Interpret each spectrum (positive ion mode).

{"spectrum": 1, "selectedIonMz": 964.7132, "chargeState": "1+", "msms": [[83.0861,5,"C6H11+"],[85.1017,17,"C6H13+"],[87.0446,18,"C4H7O2+"],[89.0602,100,"C4H9O2+"],[90.0634,4],[97.1016,7,"C7H13+"],[111.1171,3],[117.0912,12,"C6H13O2+"],[131.0703,5,"C6H11O3+"],[133.0859,51],[134.0892,4],[161.1171,3],[175.0963,3],[177.1120,16,"C8H17O4+"],[221.1381,3],[313.3096,4],[447.3464,2],[964.7126,2,"C48H102NO17+ (precursor)"]]}
Annotation: C48H102NO17+; most likely C48H98O17 as [M+NH4]+. No structure assigned. Eluted at 356 s.
Ranked candidates for C48H98O17 [M+NH4]+: CCCCCCCCCCCCCCCCOCCOCCOCCOCCOCCOCCOCCOCCOCCOCCOCCOCCOCCOCCOCCOCCO, p=0.30; other, p=0.70

{"spectrum": 2, "selectedIonMz": 876.6609, "chargeState": "1+", "msms": [[83.0861,5,"C6H11+"],[85.1017,17,"C6H13+"],[87.0446,14,"C4H7O2+"],[89.0602,100,"C4H9O2+"],[90.0635,4],[97.1016,6,"C7H13+"],[99.1172,2],[111.1171,4],[117.0912,13,"C6H13O2+"],[131.0703,5,"C6H11O3+"],[133.0860,57],[134.0893,4],[175.0963,3],[177.1120,19,"C8H17O4+"],[221.1382,4,"C10H21O5+"],[313.3093,4],[357.3358,3],[876.6620,3,"C44H94NO15+ (precursor)"]]}
Annotation: C44H94NO15+; most likely C44H90O15 as [M+NH4]+. No structure assigned. Class: Organooxygen compounds. Eluted at 358 s.
Ranked candidates for C44H90O15 [M+NH4]+: CCCCCCCCCCCCCCCCOCCOCCOCCOCCOCCOCCOCCOCCOCCOCCOCCOCCOCCOCCO, p=0.43; other, p=0.57

{"spectrum": 3, "selectedIonMz": 832.6352, "chargeState": "1+", "msms": [[83.0860,5,"C6H11+"],[85.1017,16,"C6H13+"],[87.0446,13,"C4H7O2+"],[89.0602,100,"C4H9O2+"],[90.0635,4],[97.1016,7,"C7H13+"],[99.1171,2],[111.1171,3],[117.0912,13,"C6H13O2+"],[131.0703,5,"C6H11O3+"],[133.0860,54],[134.0894,4],[175.0966,3],[177.1120,20,"C8H17O4+"],[221.1380,3],[313.3097,4,"C20H41O2+"],[357.3359,3],[832.6356,4,"C42H90NO14+ (precursor)"]]}
Annotation: C42H90NO14+; most likely C42H86O14 as [M+NH4]+. No structure assigned. Class: Organooxygen compounds. Eluted at 359 s.
Ranked candidates for C42H86O14 [M+NH4]+: CCCCCCCCCCCCCCCCOCCOCCOCCOCCOCCOCCOCCOCCOCCOCCOCCOCCOCCO, p=0.30; other, p=0.70

{"spectrum": 4, "selectedIonMz": 584.4733, "chargeState": "1+", "msms": [[83.0862,4,"C6H11+"],[85.1017,18,"C6H13+"],[87.0446,7,"C4H7O2+"],[89.0602,100,"C4H9O2+"],[90.0635,5],[97.1016,5,"C7H13+"],[111.1172,4],[117.0912,8,"C6H13O2+"],[133.0860,58],[134.0893,5],[171.1379,8,"C10H19O2+"],[177.1120,20,"C8H17O4+"],[221.1375,3],[285.2784,6,"C18H37O2+"],[329.3044,4],[371.2277,5,"C16H35O9+"],[567.4464,8,"C30H63O9+ loss of NH3"],[568.4499,4]]}
Annotation: Ion formula C30H66NO9+; adduct and structure open. Class: Organooxygen compounds. Eluted at 363 s.

{"spectrum": 5, "selectedIonMz": 628.4990, "chargeState": "1+", "msms": [[83.0862,5,"C6H11+"],[85.1018,17,"C6H13+"],[87.0446,11,"C4H7O2+"],[89.0602,100,"C4H9O2+"],[90.0635,4],[97.1017,6,"C7H13+"],[101.0601,14,"C5H9O2+"],[111.1171,3],[117.0913,11,"C6H13O2+"],[133.0860,57],[134.0894,4],[171.1379,39,"C10H19O2+"],[172.1413,4],[177.1121,18,"C8H17O4+"],[221.1380,4],[285.2788,6,"C18H37O2+"],[329.3038,4],[611.4733,5,"C32H67O10+ loss of NH3"]]}
Annotation: Ion formula C32H70NO10+; adduct and structure open. Class: Organooxygen compounds. Eluted at 364 s.

{"spectrum": 6, "selectedIonMz": 590.4281, "chargeState": "1+", "msms": [[85.0766,8],[85.1026,25],[87.0455,19],[89.0602,100],[99.0808,10,"C6H11O+"],[115.0771,9],[117.0927,17],[121.0651,17,"C8H9O+"],[133.0860,70],[147.0805,9,"C10H11O+"],[157.1226,17,"C9H17O2+"],[165.0910,12,"C10H13O2+"],[175.1351,7],[177.1122,21],[247.2053,14,"C17H27O+"],[291.2319,21,"C19H31O2+"],[573.3990,11,"C31H57O9+ loss of NH3"],[590.4290,28,"C31H60NO9+ (precursor)"]]}
Annotation: Ion formula C31H60NO9+; adduct and structure open. Class: Phenol ethers. Eluted at 367 s.

{"spectrum": 7, "selectedIonMz": 634.4542, "chargeState": "1+", "msms": [[85.0774,6],[85.1026,21],[87.0446,24,"C4H7O2+"],[89.0603,100,"C4H9O2+"],[101.0601,12,"C5H9O2+"],[113.0613,8],[115.0756,23,"C6H11O2+"],[117.0913,23,"C6H13O2+"],[121.0650,14,"C8H9O+"],[131.0721,8],[133.0860,65],[147.0805,7,"C10H11O+"],[165.0913,7,"C10H13O2+"],[177.1147,21,"C11H15NO+•"],[247.2054,14,"C17H27O+"],[291.2323,19,"C19H31O2+"],[617.4254,9,"C33H61O10+ loss of NH3"],[634.4576,16,"C33H64NO10+ (precursor)"]]}
Annotation: Ion formula C33H64NO10+; adduct and structure open. Class: Phenol ethers. Eluted at 367 s.

{"spectrum": 8, "selectedIonMz": 830.6222, "chargeState": "1+", "msms": [[83.0870,9],[85.1018,31,"C6H13+"],[87.0455,49],[89.0603,80,"C4H9O2+"],[97.1029,10],[99.0809,22,"C6H11O+"],[101.0613,34],[103.0394,35,"C4H7O3+"],[115.0757,33,"C6H11O2+"],[117.0912,77,"C6H13O2+"],[131.0709,11,"C6H11O3+"],[133.0860,35],[157.1246,18],[175.1355,27,"C12H17N+•"],[177.1124,11,"C8H17O4+"],[199.1692,100,"C12H23O2+"],[233.1749,13,"C12H25O4+"],[447.3546,9]]}
Annotation: Ion formula C42H88NO14+; adduct and structure open. Class: Carboxylic acids and derivatives. Eluted at 373 s.

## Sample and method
Source given for the study: environmental samples
Mass spectrometer: Q Exactive
Preparation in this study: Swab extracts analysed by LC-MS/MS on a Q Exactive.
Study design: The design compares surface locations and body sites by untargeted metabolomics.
Material: car surface swab
Study: MS Human habitat Group 3
MassIVE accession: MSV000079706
